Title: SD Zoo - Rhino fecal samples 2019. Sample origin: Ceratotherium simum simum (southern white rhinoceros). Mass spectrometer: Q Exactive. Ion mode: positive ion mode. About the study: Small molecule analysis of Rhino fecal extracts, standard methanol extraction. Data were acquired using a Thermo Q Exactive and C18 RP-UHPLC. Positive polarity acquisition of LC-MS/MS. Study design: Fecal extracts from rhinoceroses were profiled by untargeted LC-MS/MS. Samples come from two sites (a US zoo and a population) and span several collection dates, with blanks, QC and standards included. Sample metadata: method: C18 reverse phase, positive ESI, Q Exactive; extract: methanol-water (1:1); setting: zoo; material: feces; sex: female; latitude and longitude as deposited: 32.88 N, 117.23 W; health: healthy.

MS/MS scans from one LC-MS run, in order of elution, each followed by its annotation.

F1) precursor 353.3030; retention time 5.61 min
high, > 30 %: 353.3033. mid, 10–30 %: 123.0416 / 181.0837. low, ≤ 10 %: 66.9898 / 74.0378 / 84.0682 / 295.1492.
Unassigned.

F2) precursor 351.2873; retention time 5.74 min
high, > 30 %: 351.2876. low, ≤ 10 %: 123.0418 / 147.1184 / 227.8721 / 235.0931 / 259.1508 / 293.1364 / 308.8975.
Not annotated.

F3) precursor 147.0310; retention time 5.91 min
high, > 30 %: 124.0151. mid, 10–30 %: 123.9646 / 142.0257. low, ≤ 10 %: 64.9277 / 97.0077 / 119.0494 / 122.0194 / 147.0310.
Unassigned.

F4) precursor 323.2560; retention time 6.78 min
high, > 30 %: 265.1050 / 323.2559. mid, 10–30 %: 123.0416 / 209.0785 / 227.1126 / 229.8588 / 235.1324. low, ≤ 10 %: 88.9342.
No confident match or formula.

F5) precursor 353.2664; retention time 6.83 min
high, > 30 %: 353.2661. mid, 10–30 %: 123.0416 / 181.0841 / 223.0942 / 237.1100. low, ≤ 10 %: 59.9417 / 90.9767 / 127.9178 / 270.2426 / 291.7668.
No annotation.

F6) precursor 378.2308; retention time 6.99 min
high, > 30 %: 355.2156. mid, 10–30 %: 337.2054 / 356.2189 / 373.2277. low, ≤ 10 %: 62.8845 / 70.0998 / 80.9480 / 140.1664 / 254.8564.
No annotation.

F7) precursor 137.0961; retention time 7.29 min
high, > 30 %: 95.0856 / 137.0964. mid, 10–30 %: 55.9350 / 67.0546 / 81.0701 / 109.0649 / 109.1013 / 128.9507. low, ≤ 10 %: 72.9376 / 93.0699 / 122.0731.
The ion is C9H13O+.

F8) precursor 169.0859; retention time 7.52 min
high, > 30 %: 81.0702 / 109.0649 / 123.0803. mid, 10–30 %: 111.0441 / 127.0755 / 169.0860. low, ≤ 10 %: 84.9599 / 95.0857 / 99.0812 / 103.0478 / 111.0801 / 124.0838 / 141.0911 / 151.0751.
Assigned ions: 123.0803 C8H11O+, 111.0441 C6H7O2+, 109.0649 C7H9O+, 81.0702 C6H9+. Likely formula C9H12O3 ([M+H]+, ion C9H13O3+).
Chance of each structure for C9H12O3 [M+H]+: 3-methyl-2-(3-oxobutyl)-2H-furan-5-one, CC(=O)CCC1OC(=O)C=C1C (18%); 3,5-dimethyl-5-(2-oxopropyl)furan-2-one, CC(=O)CC1(C)C=C(C)C(=O)O1 (14%); CC(=O)CCC1=C(C)COC1=O (in silico) (7%); CC(=O)CC1OC(=O)C(C)=C1C (in silico) (3%); other (58%)

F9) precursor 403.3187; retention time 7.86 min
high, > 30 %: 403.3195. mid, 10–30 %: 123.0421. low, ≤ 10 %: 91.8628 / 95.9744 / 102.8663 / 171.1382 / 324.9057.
Unknown.

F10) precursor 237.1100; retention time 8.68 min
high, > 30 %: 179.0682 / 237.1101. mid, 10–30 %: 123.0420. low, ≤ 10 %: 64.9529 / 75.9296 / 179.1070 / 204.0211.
The ion is C11H18NaO4+.
